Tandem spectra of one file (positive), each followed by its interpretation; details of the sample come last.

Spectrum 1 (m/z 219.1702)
72.0810: 6 "C4H10N+"; 81.0336: 4 "C5H5O+"; 84.0809: 70 "C5H10N+"; 86.0965: 100 "C5H12N+"; 98.0964: 8 "C6H12N+"; 103.1229: 18 "C5H15N2+"; 110.0963: 4; 112.1120: 10 "C7H14N+"; 126.0912: 5 "C7H12NO+ (loss of C3H11NO2)"; 139.1229: 4 "C8H15N2+ (loss of C2H8O3)"; 140.1069: 38 "C8H14NO+ (loss of C2H9NO2)"; 148.1120: 4 "C10H14N+ (loss of H9NO3)"; 157.1336: 31 "C8H17N2O+ (loss of C2H6O2)"; 158.1177: 3; 165.1386: 7 "C10H17N2+ (loss of 3 H2O)"; 166.1226: 6 "C10H16NO+ (loss of 2 H2O + NH3)"; 171.1492: 5 "C9H19N2O+ (loss of CH4O2)"; 183.1491: 15 "C10H19N2O+ (loss of 2 H2O)"; 184.1332: 11 "C10H18NO2+ (loss of H2O + NH3)"; 201.1596: 16 "C10H21N2O2+ (loss of H2O)"; 202.1437: 4; 219.1702: 20 "C10H23N2O3+ (precursor)"
Composition C10H23N2O3+; not identified further. (p = 0.99). Retention 16 s.

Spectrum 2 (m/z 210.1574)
69.0338: 2 "C4H5O+"; 69.0702: 2 "C5H9+"; 70.0654: 3 "C4H8N+"; 72.0811: 10 "C4H10N+"; 81.0335: 1; 84.0809: 8 "C5H10N+"; 85.0284: 1; 86.0965: 33 "C5H12N+"; 87.0998: 8; 97.0284: 2; 98.0965: 2 "C6H12N+"; 109.0759: 1; 114.0912: 1; 118.0499: 1; 124.0948: 1; 127.0388: 1; 128.1180: 1; 138.1107: 1; 175.1197: 4; 193.1335: 1; 194.1168: 2; 210.1578: 100 "C9H21N3NaO+ (precursor)"
Ion C9H21N3NaO+, likely [M+Na]+ of C9H21N3O; structure open. This ion alone may not settle the call. (p = 0.92). Retention 18 s.

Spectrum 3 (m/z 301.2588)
70.0654: 5 "C4H8N+"; 72.0810: 6 "C4H10N+"; 84.0808: 13 "C5H10N+"; 86.0601: 3 "C4H8NO+"; 86.0965: 24 "C5H12N+"; 98.0963: 5 "C6H12N+"; 99.0916: 2; 100.0757: 95 "C5H10NO+"; 101.0789: 2; 103.1230: 6; 112.1120: 4 "C7H14N+"; 114.0914: 100 "C6H12NO+"; 115.0946: 3; 128.1067: 3 "C7H14NO+"; 145.1336: 7; 171.1002: 2; 171.1492: 96 "C9H19N2O+"; 172.1530: 3; 185.1648: 86 "C10H21N2O+"; 186.1688: 3; 283.2485: 8; 301.2595: 46 "C15H33N4O2+ (precursor)"
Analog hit: N1-Acetylspermidine | CC(=O)NCCCNCCCCN | [M+H]+ | delta +113.0841 | +C6H11NO. (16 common, 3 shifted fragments) Formula C15H32N4O2, [M+H]+. The formula is firmer than the structure. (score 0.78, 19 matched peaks). Retention 19 s.

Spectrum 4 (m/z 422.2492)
81.0336: 14 "C5H5O+"; 84.0808: 44 "C5H10N+"; 86.0965: 30 "C5H12N+"; 110.0600: 17 "C6H8NO+"; 111.0440: 15 "C6H7O2+"; 128.0705: 22 "C6H10NO2+"; 129.1021: 15 "C6H13N2O+"; 130.0862: 14 "C6H12NO2+"; 147.1128: 16 "C6H15N2O2+"; 164.1070: 17 "C10H14NO+"; 194.1175: 20 "C11H16NO2+"; 212.1281: 12 "C11H18NO3+"; 225.1234: 33 "C11H17N2O3+"; 230.1387: 15 "C11H20NO4+"; 241.1545: 15 "C12H21N2O3+"; 255.1337: 21; 260.1965: 26 "C12H26N3O3+"; 338.1704: 15 "C16H24N3O5+ (loss of C2H12O3)"; 338.2068: 100 "C17H28N3O4+ (loss of CH8O4)"; 350.2078: 16 "C18H28N3O4+ (loss of H8O4)"; 368.2188: 65 "C18H30N3O5+ (loss of 3 H2O)"; 386.2302: 22 "C18H32N3O6+ (loss of 2 H2O)"
Ion C18H36N3O8+, likely [M+H]+ of C18H35N3O8; structure open. (p = 0.90). Retention 20 s.

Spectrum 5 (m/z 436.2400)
60.0560: 8; 70.0654: 18 "C4H8N+"; 72.0810: 13 "C4H10N+"; 84.0808: 5 "C5H10N+"; 112.0869: 9 "C5H10N3+"; 114.0911: 5 "C6H12NO+"; 116.0705: 10 "C5H10NO2+"; 142.0975: 6 "C6H12N3O+"; 158.0924: 9 "C6H12N3O2+"; 175.1189: 76 "C6H15N4O2+"; 180.1018: 7 "C10H14NO2+"; 216.1231: 15 "C10H18NO4+"; 239.1506: 8 "C11H19N4O2+"; 257.1608: 5 "C11H21N4O3+"; 274.1870: 38 "C11H24N5O3+"; 298.1866: 7; 316.1975: 25 "C13H26N5O4+"; 352.1972: 7; 382.2084: 7 "C17H28N5O5+ (loss of 3 H2O)"; 400.2190: 42 "C17H30N5O6+ (loss of 2 H2O)"; 418.2297: 14 "C17H32N5O7+ (loss of H2O)"; 436.2400: 100 "C17H34N5O8+ (precursor)"
Ion C17H34N5O8+, likely [M+H]+ of C17H33N5O8; structure open. Likely class: Carboxylic acids and derivatives. (p = 0.91). Retention 20 s.

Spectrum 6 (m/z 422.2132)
86.0979: 26; 96.0458: 11; 130.0499: 23 "C5H8NO3+"; 147.0764: 24 "C5H11N2O3+"; 164.1070: 45 "C10H14NO+"; 178.1226: 11 "C11H16NO+"; 194.1175: 23 "C11H16NO2+"; 196.1331: 22 "C11H18NO2+"; 201.0869: 15 "C8H13N2O4+"; 208.0605: 16 "C10H10NO4+"; 212.1281: 13 "C11H18NO3+"; 221.1285: 14 "C12H17N2O2+"; 225.0871: 26 "C10H13N2O4+"; 230.1387: 30 "C11H20NO4+"; 260.1604: 14 "C11H22N3O4+"; 321.1441: 12 "C16H21N2O5+"; 333.1441: 13 "C17H21N2O5+ (loss of H11NO4)"; 338.1709: 100 "C16H24N3O5+ (loss of CH8O4)"; 339.1512: 16; 350.1714: 17 "C17H24N3O5+ (loss of H8O4)"; 368.1814: 54 "C17H26N3O6+ (loss of 3 H2O)"; 386.1913: 22 "C17H28N3O7+ (loss of 2 H2O)"
Ion C17H32N3O9+, likely [M+H]+ of C17H31N3O9; structure open. (p = 0.94). Retention 22 s.

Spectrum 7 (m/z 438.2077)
86.0965: 50 "C5H12N+"; 145.0607: 8 "C5H9N2O3+"; 164.1070: 20 "C10H14NO+"; 171.1128: 10 "C8H15N2O2+"; 176.1069: 8 "C11H14NO+"; 194.1174: 11 "C11H16NO2+"; 205.1335: 11 "C12H17N2O+"; 212.1279: 8 "C11H18NO3+"; 221.1285: 28 "C12H17N2O2+"; 223.0714: 13 "C10H11N2O4+"; 230.1387: 33 "C11H20NO4+"; 233.1284: 10 "C13H17N2O2+"; 241.0819: 87; 249.1232: 17; 251.1387: 9; 261.1231: 28 "C14H17N2O3+"; 271.0922: 17; 354.1661: 100 "C16H24N3O6+ (loss of CH8O4)"; 355.1690: 9; 366.1661: 46 "C17H24N3O6+ (loss of H8O4)"; 384.1766: 32 "C17H26N3O7+ (loss of 3 H2O)"; 402.1875: 8 "C17H28N3O8+ (loss of 2 H2O)"
Ion C17H32N3O10+, likely [M+H]+ of C17H31N3O10; structure open. (p = 0.91). Retention 22 s.

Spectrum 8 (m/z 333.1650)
69.0338: 9 "C4H5O+"; 81.0336: 9 "C5H5O+"; 84.0809: 9 "C5H10N+"; 86.0965: 93 "C5H12N+"; 116.0706: 8 "C5H10NO2+"; 121.0647: 7 "C8H9O+"; 127.0389: 7 "C6H7O3+"; 130.1227: 7 "C7H16NO+"; 154.0499: 26 "C7H8NO3+"; 158.1177: 19 "C8H16NO2+"; 164.1070: 42 "C10H14NO+"; 168.1019: 7 "C9H14NO2+"; 189.1233: 23 "C8H17N2O3+"; 194.1174: 7 "C11H16NO2+"; 202.0707: 7 "C8H12NO5+"; 212.1281: 14 "C11H18NO3+"; 230.1387: 20 "C11H20NO4+"; 267.1336: 100 "C13H19N2O4+ (loss of CH6O3)"; 268.1370: 7; 297.1438: 24 "C14H21N2O5+ (loss of 2 H2O)"; 315.1542: 22 "C14H23N2O6+ (loss of H2O)"; 333.1639: 8 "C14H25N2O7+ (precursor)"
Composition C14H25N2O7+; not identified further. Likely class: Carboxylic acids and derivatives. (p = 0.99). Retention 24 s.

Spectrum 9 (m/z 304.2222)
84.0809: 6; 86.0965: 41; 103.1230: 2 "C5H15N2+"; 114.0914: 2; 128.1069: 4 "C7H14NO+"; 130.0863: 2; 130.1226: 5; 140.1070: 12 "C8H14NO+"; 142.1227: 3; 144.1020: 5; 145.1335: 3 "C7H17N2O+"; 156.1495: 4; 157.1337: 59 "C8H17N2O+"; 159.1494: 3; 174.1602: 100 "C8H20N3O+"; 175.1639: 4; 178.1227: 8; 184.1445: 6 "C9H18N3O+"; 187.1437: 3; 251.1752: 46; 286.2120: 21 "C14H28N3O3+ (loss of H2O)"; 304.2225: 13 "C14H30N3O4+ (precursor)"
C14H29N3O4, [M+H]+: CC(C)(CO)C(O)C(=O)NCCC(=O)NCCCCCN or an isomer (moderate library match). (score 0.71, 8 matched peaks). Retention 24 s.

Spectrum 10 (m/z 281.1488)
55.0547: 5 "C4H7+"; 70.0654: 3; 72.0810: 100 "C4H10N+"; 73.0843: 2; 84.0808: 2; 86.0965: 4; 120.0807: 25; 122.0599: 6; 136.0756: 24 "C8H10NO+"; 164.1069: 3; 165.0545: 7 "C9H9O3+"; 182.0810: 17 "C9H12NO3+ (loss of C5H9NO)"; 235.1438: 3 "C13H19N2O2+ (loss of CH2O2)"; 281.1489: 9 "C14H21N2O4+ (precursor)"
C14H20N2O4, [M+H]+: Val-Tyr or an isomer (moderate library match). CC(C)C(N)C(=O)NC(Cc1ccc(O)cc1)C(=O)O. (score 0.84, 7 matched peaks). Retention 26 s.

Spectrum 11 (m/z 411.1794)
72.0810: 39 "C4H10N+"; 81.0336: 6 "C5H5O+"; 104.0528: 10 "C4H10NS+"; 133.0316: 13 "C5H9O2S+"; 150.0584: 20 "C5H12NO2S+"; 150.0913: 59 "C9H12NO+"; 154.0863: 5 "C8H12NO2+"; 159.0890: 5; 180.1018: 23 "C10H14NO2+"; 182.0633: 5 "C9H12NOS+"; 182.1175: 13 "C10H16NO2+"; 198.1123: 15 "C10H16NO3+"; 216.1231: 32 "C10H18NO4+"; 228.0688: 21; 249.1264: 20 "C10H21N2O3S+"; 258.0791: 6; 276.0895: 9 "C11H18NO5S+"; 327.1368: 100 "C15H23N2O4S+ (loss of CH8O4)"; 339.1374: 11 "C16H23N2O4S+ (loss of H8O4)"; 357.1479: 45 "C16H25N2O5S+ (loss of 3 H2O)"; 375.1584: 39 "C16H27N2O6S+ (loss of 2 H2O)"; 393.1689: 15 "C16H29N2O7S+ (loss of H2O)"
Ion C16H31N2O8S+, likely [M+H]+ of C16H30N2O8S; structure open. Likely class: Carboxylic acids and derivatives. (p = 0.92). Retention 28 s.
Chance of each structure for C16H30N2O8S [M+H]+: CSCCC(NC(=O)C(NCC(=O)C(O)C(O)C(O)CO)C(C)C)C(=O)O (in silico): 7%; CSCCC(NC(=O)C(NCC1(O)OCC(O)C(O)C1O)C(C)C)C(=O)O (in silico): 3%; not listed: 90%

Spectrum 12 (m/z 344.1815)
55.0547: 2; 70.0654: 17 "C4H8N+"; 72.0810: 58 "C4H10N+"; 84.0445: 3; 84.0808: 3; 86.0965: 31 "C5H12N+"; 102.0549: 12 "C4H8NO2+"; 116.0706: 100 "C5H10NO2+"; 117.0740: 3; 129.1021: 3; 130.1226: 5 "C7H16NO+"; 183.1127: 8 "C9H15N2O2+"; 196.0603: 5 "C9H10NO4+"; 201.1232: 37 "C9H17N2O3+"; 211.1076: 4; 213.0868: 2; 227.1027: 8 "C10H15N2O4+"; 228.1344: 9 "C10H18N3O3+"; 229.1181: 24 "C10H17N2O4+"
Ion C15H26N3O6+, likely [M+H]+ of C15H25N3O6; structure open. (p = 0.98). Retention 28 s.
Chance of each structure for C15H25N3O6 [M+H]+: Val-Glu-Pro, CC(C)C(N)C(=O)NC(CCC(=O)O)C(=O)N1CCCC1C(=O)O: 38%; Glu-Val-Pro, CC(C)C(NC(=O)C(N)CCC(=O)O)C(=O)N1CCCC1C(=O)O: 11%; not listed: 51%

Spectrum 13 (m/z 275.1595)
69.0702: 3; 72.0810: 7 "C4H10N+"; 84.0808: 9 "C5H10N+"; 85.0285: 3; 86.0965: 6 "C5H12N+"; 90.0549: 3; 112.1120: 4; 129.1021: 11 "C6H13N2O+"; 130.0862: 12 "C6H12NO2+"; 130.1226: 100 "C7H16NO+"; 131.1261: 2; 157.0972: 2; 158.1176: 66 "C8H16NO2+"; 158.1534: 5 "C9H20NO+"; 159.1213: 2; 217.1049: 3; 275.1601: 5 "C12H23N2O5+ (precursor)"
Ion C12H23N2O5+, likely [M+H]+ of C12H22N2O5; structure open. (p = 0.99). Retention 31 s.

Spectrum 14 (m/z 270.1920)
60.0560: 3; 70.0654: 2; 86.0965: 3; 98.0600: 7 "C5H8NO+"; 103.0389: 2; 141.1022: 2; 166.1228: 3; 182.1652: 3; 183.1493: 28 "C10H19N2O+ (loss of C2H5N3O)"; 210.1599: 3; 211.1442: 92 "C11H19N2O2+ (loss of CH5N3)"; 212.1475: 4; 253.1658: 15 "C12H21N4O2+ (loss of NH3)"; 270.1923: 100 "C12H24N5O2+ (precursor)"
Ion C12H24N5O2+, likely [M+H]+ of C12H23N5O2; structure open. (p = 0.97). Retention 32 s.
Chance of each structure for C12H23N5O2 [M+H]+: cyclo(L-Leu-Arg), CC(C)CC1NC(=O)C(CCCNC(=N)N)NC1=O: 44%; CCC(C)C1NC(=O)C(CCCNC(=N)N)NC1=O (in silico): 7%; not listed: 49%

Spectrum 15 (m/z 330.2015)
70.0654: 21 "C4H8N+"; 72.0810: 24 "C4H10N+"; 74.0602: 5 "C3H8NO+"; 84.0809: 4; 86.0965: 71 "C5H12N+"; 116.0706: 100 "C5H10NO2+"; 129.1021: 4; 130.1226: 12 "C7H16NO+"; 141.1022: 3; 142.1227: 17 "C8H16NO+"; 152.1070: 4; 157.0760: 3; 169.0971: 3; 169.1336: 3; 186.1237: 13 "C8H16N3O2+"; 187.1439: 27 "C9H19N2O2+"; 188.0816: 4; 215.1392: 20 "C10H19N2O3+"; 217.1183: 13 "C9H17N2O4+"; 227.1026: 4 "C10H15N2O4+"; 231.1703: 12 "C11H23N2O3+ (loss of C4H5NO2)"; 313.1651: 6
Ion C15H28N3O5+, likely [M+H]+ of C15H27N3O5; structure open. (p = 0.90). Retention 34 s.
Chance of each structure for C15H27N3O5 [M+H]+: Ile-Thr-Pro, CCC(C)C(N)C(=O)NC(C(=O)N1CCCC1C(=O)O)C(C)O: 9%; Leu-Thr-Pro, CC(C)CC(N)C(=O)NC(C(=O)N1CCCC1C(=O)O)C(C)O: 7%; not listed: 84%

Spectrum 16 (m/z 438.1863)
86.0965: 35 "C5H12N+"; 99.0553: 24 "C4H7N2O+"; 130.0651: 46 "C9H8N+"; 144.0808: 81 "C10H10N+"; 156.0807: 38 "C11H10N+"; 159.0917: 22 "C10H11N2+"; 164.1070: 23 "C10H14NO+"; 168.0804: 18 "C12H10N+"; 170.0600: 34 "C11H8NO+"; 183.0916: 21 "C12H11N2+"; 188.0704: 18 "C11H10NO2+"; 210.0913: 92 "C14H12NO+"; 240.1018: 85 "C15H14NO2+"; 258.1121: 100 "C15H16NO3+"; 259.1074: 63 "C14H15N2O3+"; 276.1247: 35 "C18H16N2O+•"; 285.1229: 19 "C16H17N2O3+"; 300.1337: 19 "C16H18N3O3+"; 337.1175: 19 "C19H17N2O4+"; 354.1451: 57 "C19H20N3O4+ (loss of CH8O4)"; 384.1545: 39 "C20H22N3O5+ (loss of 3 H2O)"; 402.1656: 56 "C20H24N3O6+ (loss of 2 H2O)"
Ion C20H28N3O8+, likely [M+H]+ of C20H27N3O8; structure open. Likely class: Carboxylic acids and derivatives. (p = 0.98). Retention 39 s.

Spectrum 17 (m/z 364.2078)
84.0445: 10 "C4H6NO+"; 86.0965: 85 "C5H12N+"; 96.0443: 10 "C5H6NO+"; 122.0600: 14 "C7H8NO+"; 127.1229: 63 "C7H15N2+"; 151.1230: 27 "C9H15N2+"; 152.1070: 15 "C9H14NO+"; 155.1178: 11 "C8H15N2O+"; 164.1070: 44 "C10H14NO+"; 168.0655: 19 "C8H10NO3+"; 199.1440: 33 "C10H19N2O2+"; 203.1390: 34 "C9H19N2O3+"; 221.1285: 19 "C12H17N2O2+"; 227.1392: 33 "C11H19N2O3+"; 244.1654: 50 "C11H22N3O3+"; 251.1020: 10 "C12H15N2O4+"; 268.1650: 13 "C13H22N3O3+ (loss of C2H8O4)"; 269.1491: 20 "C13H21N2O4+ (loss of C2H9NO3)"; 281.1491: 100 "C14H21N2O4+ (loss of CH9NO3)"; 309.1799: 12; 311.1594: 9 "C15H23N2O5+ (loss of 2 H2O + NH3)"; 329.1703: 15 "C15H25N2O6+ (loss of H2O + NH3)"
Tentative composition C15H30N3O7+. (p = 0.69). Retention 39 s.

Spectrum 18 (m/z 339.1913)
69.0338: 11 "C4H5O+"; 70.0654: 8 "C4H8N+"; 72.0810: 28 "C4H10N+"; 81.0336: 8 "C5H5O+"; 84.0809: 24 "C5H10N+"; 86.0965: 19 "C5H12N+"; 99.0440: 8 "C5H7O2+"; 129.1022: 10 "C6H13N2O+"; 130.0863: 100 "C6H12NO2+"; 130.1227: 72 "C7H16NO+"; 136.0758: 9 "C8H10NO+"; 150.0914: 9 "C9H12NO+"; 164.1070: 16 "C10H14NO+"; 180.1019: 71 "C10H14NO2+"; 194.0813: 20 "C10H12NO3+"; 194.1175: 33 "C11H16NO2+"; 210.1121: 8 "C11H16NO3+"; 241.1548: 9 "C12H21N2O3+ (loss of C5H6O2)"; 291.1699: 12 "C16H23N2O3+ (loss of CH4O2)"; 309.1808: 9 "C16H25N2O4+ (loss of CH2O)"; 321.1813: 8 "C17H25N2O4+ (loss of H2O)"; 339.1919: 73 "C17H27N2O5+ (precursor)"
Composition C17H27N2O5+; not identified further. (p = 0.99). Retention 40 s.

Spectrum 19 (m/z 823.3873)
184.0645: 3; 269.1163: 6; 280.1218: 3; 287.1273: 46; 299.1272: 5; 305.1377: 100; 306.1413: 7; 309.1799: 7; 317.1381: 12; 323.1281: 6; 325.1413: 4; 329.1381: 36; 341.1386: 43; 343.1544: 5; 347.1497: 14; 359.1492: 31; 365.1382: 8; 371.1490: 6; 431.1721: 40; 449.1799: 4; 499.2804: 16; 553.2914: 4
Unassigned. Retention 42 s.

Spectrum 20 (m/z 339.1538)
69.0338: 3; 72.0811: 8 "C4H10N+"; 84.0809: 19 "C5H10N+"; 86.0965: 3; 130.0863: 100 "C6H12NO2+"; 130.1226: 9 "C7H16NO+"; 131.0897: 3; 136.0757: 3; 150.0915: 2; 164.1071: 4; 180.1019: 19 "C10H14NO2+"; 182.0812: 2; 194.0811: 4 "C10H12NO3+"; 194.1174: 4; 210.1125: 2; 241.1546: 3; 309.1805: 2; 339.1549: 2 "C16H23N2O6+ (precursor)"
Ion C16H23N2O6+, likely [M+H]+ of C16H22N2O6; structure open. Likely class: Carboxylic acids and derivatives. (p = 0.94). Retention 44 s.

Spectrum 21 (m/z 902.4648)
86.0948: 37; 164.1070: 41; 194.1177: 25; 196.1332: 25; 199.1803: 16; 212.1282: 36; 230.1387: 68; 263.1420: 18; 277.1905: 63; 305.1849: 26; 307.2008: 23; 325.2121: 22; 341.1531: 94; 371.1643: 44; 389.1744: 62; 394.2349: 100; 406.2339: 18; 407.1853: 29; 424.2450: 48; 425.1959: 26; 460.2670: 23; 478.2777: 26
Unknown. Retention 54 s.

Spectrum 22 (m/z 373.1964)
70.0654: 26 "C4H8N+"; 81.0336: 11 "C5H5O+"; 84.0809: 14 "C5H10N+"; 86.0965: 80 "C5H12N+"; 96.0444: 11 "C5H6NO+"; 116.0706: 92 "C5H10NO2+"; 128.1069: 17 "C7H14NO+"; 144.1019: 47 "C7H14NO2+"; 164.1070: 45 "C10H14NO+"; 170.0812: 20 "C8H12NO3+"; 194.1173: 16 "C11H16NO2+"; 196.1331: 10 "C11H18NO2+"; 210.1122: 11 "C11H16NO3+"; 212.1281: 31 "C11H18NO3+"; 213.1342: 11; 229.1546: 35 "C11H21N2O3+"; 230.1386: 100 "C11H20NO4+"; 242.1016: 11 "C11H16NO5+"; 307.1645: 97 "C16H23N2O4+ (loss of CH6O3)"; 324.1998: 11; 355.1863: 71 "C17H27N2O6+ (loss of H2O)"; 373.1987: 16 "C17H29N2O7+ (precursor)"
Composition C17H29N2O7+; not identified further. (p = 0.99). Retention 58 s.

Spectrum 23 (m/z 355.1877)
70.0662: 24; 81.0336: 17 "C5H5O+"; 84.0809: 12 "C5H10N+"; 86.0965: 38 "C5H12N+"; 96.0443: 9 "C5H6NO+"; 103.1230: 27 "C5H15N2+"; 116.0706: 37 "C5H10NO2+"; 132.0808: 8 "C9H10N+"; 133.0496: 9 "C5H9O4+"; 135.0804: 9 "C9H11O+"; 164.1070: 65 "C10H14NO+"; 170.0812: 20 "C8H12NO3+"; 175.1233: 9 "C11H15N2+"; 194.0811: 14 "C10H12NO3+"; 194.1174: 14 "C11H16NO2+"; 210.1124: 13 "C11H16NO3+"; 212.1269: 26 "C11H18NO3+"; 242.1020: 11 "C11H16NO5+"; 307.1645: 100 "C16H23N2O4+ (loss of CH4O2)"; 308.1676: 9; 336.1546: 10; 355.1863: 40 "C17H27N2O6+ (precursor)"
Composition C17H27N2O6+; not identified further. (p = 0.91). Retention 58 s.
Chance of each structure for C17H26N2O6 [M+H]+: CC(CC(C)C(=O)N1CCCC1C(=O)O)C(=O)N1CCCC1C(=O)O: 21%; CC(C)CC1C(=O)N2CCCC2C2(O)OC(C(=O)O)(C(C)C)C(=O)N12: 6%; not listed: 73%

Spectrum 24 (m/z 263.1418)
56.0500: 39 "C3H6N+"; 61.0111: 11 "C2H5S+"; 70.0654: 3; 74.0603: 4 "C3H8NO+"; 86.0965: 9 "C5H12N+"; 104.0528: 100 "C4H10NS+"; 116.0706: 11 "C5H10NO2+"; 120.0808: 10 "C8H10N+"; 132.1020: 5 "C6H14NO2+"; 172.1155: 2; 215.1392: 8 "C10H19N2O3+ (loss of CH4S)"; 217.1371: 3; 263.1413: 7 "C11H23N2O3S+ (precursor)"
Composition C11H23N2O3S+; not identified further. Likely class: Carboxylic acids and derivatives. (p = 1.00). Retention 60 s.

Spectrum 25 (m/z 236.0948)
55.0183: 4 "C3H3O+"; 69.0702: 100 "C5H9+"; 70.0654: 21 "C4H8N+"; 72.0810: 5 "C4H10N+"; 73.0650: 16 "C4H9O+"; 84.0808: 9 "C5H10N+"; 86.0965: 13 "C5H12N+"; 87.0263: 28 "C4H7S+"; 97.0648: 47 "C6H9O+"; 101.0419: 9 "C5H9S+"; 115.0753: 66 "C6H11O2+"; 116.0707: 10 "C5H10NO2+"; 120.0807: 10 "C8H10N+"; 122.0600: 5 "C7H8NO+"; 129.0368: 12 "C6H9OS+"; 147.0474: 7 "C6H11O2S+ (loss of C3H7NO2)"; 151.1229: 4; 207.1128: 8; 218.0846: 4; 219.0686: 52 "C9H15O4S+ (loss of NH3)"; 227.0229: 8; 236.0947: 7 "C9H18NO4S+ (precursor)"
Ion C9H18NO4S+, likely [M+H]+ of C9H17NO4S; structure open. (p = 0.97). Retention 63 s.
Chance of each structure for C9H17NO4S [M+H]+: 6-(2-amino-2-carboxyethyl)sulfanylhexanoic acid, NC(CSCCCCCC(=O)O)C(=O)O: 41%; CCCC(CC(=O)O)SCC(N)C(=O)O (in silico): 3%; not listed: 56%

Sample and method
Organism: Homo sapiens
Mass spectrometer: Q Exactive
Study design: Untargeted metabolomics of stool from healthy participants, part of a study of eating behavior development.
Clinical group: healthy
Material: stool
Extract: ethanol-water (9:1)
Method: C18 RP-UHPLC, Q Exactive, positive mode
Data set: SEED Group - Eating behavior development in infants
Keywords: Metabolomics
Accession: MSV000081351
